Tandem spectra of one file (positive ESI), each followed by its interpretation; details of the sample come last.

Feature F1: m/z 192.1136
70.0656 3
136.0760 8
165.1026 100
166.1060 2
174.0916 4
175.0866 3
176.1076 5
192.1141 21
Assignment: The ion is C10H14N3O+. (p = 0.98). Eluted at 0.8 min.
Annotated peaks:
- 192.1141 C10H14N3O+ (precursor)
- 165.1026 C9H13N2O+ (HCN lost)
- 136.0760 C8H10NO+ (C2H4N2 lost)

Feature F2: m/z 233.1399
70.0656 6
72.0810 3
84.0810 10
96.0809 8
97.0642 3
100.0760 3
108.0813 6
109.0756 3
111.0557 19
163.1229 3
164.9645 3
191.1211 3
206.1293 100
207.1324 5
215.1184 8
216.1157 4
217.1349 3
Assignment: The ion is C12H17N4O+. (p = 0.96). Eluted at 1.0 min.
Annotated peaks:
- 206.1293 C11H16N3O+ (HCN lost)
- 111.0557 C5H7N2O+ (C7H10N2 lost)
- 108.0813 C7H10N+ (C5H7N3O lost)
- 96.0809 C6H10N+ (C6H7N3O lost)
- 84.0810 C5H10N+ (C7H7N3O lost)
- 70.0656 C4H8N+ (C8H9N3O lost)

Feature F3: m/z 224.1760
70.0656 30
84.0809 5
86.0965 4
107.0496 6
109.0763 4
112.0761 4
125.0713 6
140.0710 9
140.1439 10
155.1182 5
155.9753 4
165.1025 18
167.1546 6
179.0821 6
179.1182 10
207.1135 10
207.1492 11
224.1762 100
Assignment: Tentative composition C12H22N3O+. (p = 0.72). Eluted at 1.4 min.
Annotated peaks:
- 224.1762 C12H22N3O+ (precursor)
- 207.1492 C12H19N2O+ (NH3 lost)
- 179.1182 C10H15N2O+ (C2H7N lost)
- 167.1546 C10H19N2+ (C2H3NO lost)
- 165.1025 C9H13N2O+ (C3H9N lost)
- 155.1182 C8H15N2O+ (C4H7N lost)
- 140.1439 C9H18N+ (C3H4N2O lost)
- 125.0713 C6H9N2O+ (C6H13N lost)
- 112.0761 C6H10NO+ (C6H12N2 lost)
- 109.0763 C6H9N2+ (C6H13NO lost)
- 107.0496 C7H7O+ (C5H15N3 lost)
- 86.0965 C5H12N+ (C7H10N2O lost)
- 84.0809 C5H10N+ (C7H12N2O lost)
- 70.0656 C4H8N+ (C8H14N2O lost)

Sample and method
Species: Homo sapiens
MS platform: Q Exactive
Treatment: hydrogen peroxide bleaching
Method: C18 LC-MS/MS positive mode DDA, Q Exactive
Material: tooth crown (enamel and dentin)
Dataset: phase 3 300 human teeth samples
Tags: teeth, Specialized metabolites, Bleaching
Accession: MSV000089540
